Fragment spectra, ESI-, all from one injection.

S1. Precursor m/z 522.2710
* 52.894 [3]
* 59.014 [4] "C2H3O2-"
* 61.988 [11]
* 69.042 [12]
* 69.046 [15] "C3H5N2-"
* 90.017 [3]
* 175.040 [4] "C10H7O3-"
* 317.212 [100] "C20H29O3-"
* 318.216 [4]
* 445.739 [4]
* 518.717 [4]
* 522.270 [5] "C26H35F3N5O3- precursor"
ID: Level 4: C26H35F3N5O3-. Collision energy 27.5.

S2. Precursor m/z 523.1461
* 71.014 [6] "C3H3O2-"
* 107.014 [8]
* 111.045 [7] "C6H7O2-"
* 123.009 [7]
* 125.025 [50] "C6H5O3-"
* 139.040 [28] "C7H7O3-"
* 165.092 [17] "C10H13O2-"
* 169.014 [73] "C7H5O5-"
* 209.082 [53] "C11H13O4-"
* 211.025 [7] "C9H7O6-"
* 271.046 [10] "C11H11O8-"
* 313.057 [47] "C13H13O9-"
* 453.104 [13] "C20H21O12- (C4H6O lost)"
* 523.146 [100] "C24H27O13- precursor"
ID: Ion formula C24H27O13-; adduct and structure open. Class: Organooxygen compounds. (p = 1.00). Collision energy 27.5.

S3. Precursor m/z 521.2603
* 59.014 [96] "C2H3O2-"
* 71.014 [76] "C3H3O2-"
* 73.030 [26] "C3H5O2-"
* 85.030 [32] "C4H5O2-"
* 89.025 [25] "C3H5O3-"
* 101.024 [53] "C4H5O3-"
* 108.022 [18]
* 113.025 [27] "C5H5O3-"
* 123.045 [35]
* 148.053 [16]
* 161.046 [38] "C6H9O5-"
* 193.087 [64]
* 315.181 [49] "C16H27O6-"
* 461.239 [100] "C22H37O10- (C2H4O2 lost)"
ID: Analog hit: a known compound | CC1=CCC(C(C)(C)OC2OC(COC3OC(C)C(O)C(O)C3O)C(O)C(O)C2O)CC1 | [M+HCOO]- | delta +14.0157 | +CH2. Formula C23H40O10, [M+HCOO]-. The formula is firmer than the structure. Collision energy 27.5.

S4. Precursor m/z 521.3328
* 59.014 [32] "C2H3O2-"
* 71.014 [10] "C3H3O2-"
* 73.029 [5] "C3H5O2-"
* 85.030 [5] "C4H5O2-"
* 89.025 [4] "C3H5O3-"
* 101.025 [6] "C4H5O3-"
* 113.025 [3] "C5H5O3-"
* 163.040 [3] "C9H7O3-"
* 164.048 [8] "C9H8O3-•"
* 179.071 [5] "C10H11O3-"
* 341.271 [3] "C20H37O4- (C6H12O6 lost)"
* 359.151 [4]
* 359.280 [18] "C20H39O5- (C6H10O5 lost)"
* 521.334 [100] "C26H49O10- precursor"
ID: C26H49O10-; most likely C26H50O10 as [M-H]-. No structure assigned. (p = 0.95). Collision energy 27.5.

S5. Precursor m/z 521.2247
* 59.014 [46] "C2H3O2-"
* 71.014 [31] "C3H3O2-"
* 89.024 [34] "C3H5O3-"
* 101.024 [9] "C4H5O3-"
* 123.009 [10]
* 123.045 [14] "C7H7O2-"
* 125.025 [26] "C6H5O3-"
* 131.035 [13] "C5H7O4-"
* 149.046 [13] "C5H9O5-"
* 153.056 [24] "C8H9O3-"
* 167.108 [100] "C10H15O2-"
* 169.014 [13] "C7H5O5-"
* 293.088 [10] "C11H17O9-"
* 359.077 [19]
ID: Ion formula C23H37O13-; adduct and structure open. (p = 0.99). Collision energy 27.5.
Possible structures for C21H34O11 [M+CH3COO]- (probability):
- CC(C)=CCCC(C)=CC(=O)OC1OC(COC2OCC(O)C(O)C2O)C(O)C(O)C1O, p=0.10
- something else, p=0.90

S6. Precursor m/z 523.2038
* 59.014 [100] "C2H3O2-"
* 61.988 [37]
* 71.014 [68] "C3H3O2-"
* 72.993 [11] "C2HO3-"
* 85.030 [18] "C4H5O2-"
* 89.025 [69] "C3H5O3-"
* 101.025 [34] "C4H5O3-"
* 113.025 [24] "C5H5O3-"
* 119.035 [32] "C4H7O4-"
* 125.024 [14] "C6H5O3-"
* 161.046 [18] "C6H9O5-"
* 179.056 [62] "C6H11O6-"
* 361.093 [15]
* 389.144 [21]
ID: Ion formula C22H35O14-; adduct and structure open. (p = 1.00). Collision energy 27.5.

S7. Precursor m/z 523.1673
* 57.034 [4]
* 59.014 [13] "C2H3O2-"
* 71.014 [100] "C3H3O2-"
* 72.993 [30] "C2HO3-"
* 85.030 [3]
* 87.009 [35] "C3H3O3-"
* 89.024 [7] "C3H5O3-"
* 113.025 [3]
* 115.004 [27] "C4H3O4-"
* 119.035 [2]
* 129.020 [8] "C5H5O4-"
* 147.030 [83] "C5H7O5-"
* 194.156 [2]
* 357.120 [3]
ID: Ion C21H31O15-; neutral C20H30O13, RDBE 6; structure open. Collision energy 27.5.

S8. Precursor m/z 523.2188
* 59.014 [13] "C2H3O2-"
* 71.014 [9] "C3H3O2-"
* 85.030 [4]
* 89.024 [5] "C3H5O3-"
* 101.024 [7] "C4H5O3-"
* 113.025 [3]
* 122.037 [5]
* 135.045 [5] "C8H7O2-"
* 149.061 [5] "C9H9O2-"
* 167.071 [56] "C9H11O3-"
* 209.082 [4]
* 329.124 [100] "C15H21O8- (C11H14O3 lost)"
* 330.127 [5]
* 523.218 [26] "C26H35O11- precursor"
ID: C26H35O11-; most likely C26H36O11 as [M-H]-. No structure assigned. (p = 0.98). Collision energy 27.5.
Possible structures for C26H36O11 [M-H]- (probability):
- COc1ccc(CC(CO)Oc2ccc(CCCOC3OC(CO)C(O)C(O)C3O)cc2O)cc1OC (in silico), p=0.13
- something else, p=0.87

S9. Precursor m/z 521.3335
* 59.014 [59] "C2H3O2-"
* 71.014 [56] "C3H3O2-"
* 73.030 [18] "C3H5O2-"
* 83.014 [10] "C4H3O2-"
* 85.030 [26] "C4H5O2-"
* 89.025 [30] "C3H5O3-"
* 101.025 [45] "C4H5O3-"
* 113.025 [20] "C5H5O3-"
* 119.035 [17] "C4H7O4-"
* 161.046 [12] "C6H9O5-"
* 359.150 [28]
* 359.280 [42] "C20H39O5- (C6H10O5 lost)"
* 373.260 [22] "C20H37O6- (C6H12O4 lost)"
* 521.335 [100] "C26H49O10- precursor"
ID: Ion formula C26H49O10-; adduct and structure open. (p = 0.98). Collision energy 27.5.

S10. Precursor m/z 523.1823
* 59.014 [2]
* 93.035 [58] "C6H5O-"
* 137.025 [100] "C7H5O3-"
* 138.028 [2]
* 361.166 [3]
* 385.152 [2]
* 523.184 [2] "C25H31O12- precursor"
ID: C25H31O12-; most likely C25H32O12 as [M-H]-. No structure assigned. (p = 0.99). Collision energy 27.5.

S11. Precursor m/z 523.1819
* 59.014 [65] "C2H3O2-"
* 71.014 [17] "C3H3O2-"
* 89.025 [13] "C3H5O3-"
* 109.030 [20] "C6H5O2-"
* 149.024 [17] "C8H5O3-"
* 150.032 [13] "C8H6O3-•"
* 153.019 [27] "C7H5O4-"
* 164.048 [27] "C9H8O3-•"
* 179.071 [31] "C10H11O3-"
* 181.051 [15] "C9H9O4-"
* 195.030 [15] "C9H7O5-"
* 387.166 [62] "C18H27O9- (C7H4O3 lost)"
* 475.197 [33]
* 523.182 [100] "C25H31O12- precursor"
ID: Ion formula C25H31O12-; adduct and structure open. Class: Fatty Acyls. (p = 1.00). Collision energy 27.5.

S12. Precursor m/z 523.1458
* 59.014 [9] "C2H3O2-"
* 71.014 [9] "C3H3O2-"
* 72.993 [10] "C2HO3-"
* 107.014 [11]
* 111.009 [16] "C5H3O3-"
* 125.025 [56] "C6H5O3-"
* 169.014 [62] "C7H5O5-"
* 253.087 [13] "C16H13O3-"
* 313.056 [22] "C13H13O9-"
* 315.088 [32] "C17H15O6-"
* 343.082 [20] "C18H15O7- (C6H12O6 lost)"
* 361.093 [21] "C18H17O8- (C6H10O5 lost)"
* 505.136 [12] "C24H25O12- (H2O lost)"
* 523.146 [100] "C24H27O13- precursor"
ID: Ion formula C24H27O13-; adduct and structure open. (p = 1.00). Collision energy 27.5.

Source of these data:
Source given for the study: Callistemon rigidus
Acquired on: Q Exactive
Project: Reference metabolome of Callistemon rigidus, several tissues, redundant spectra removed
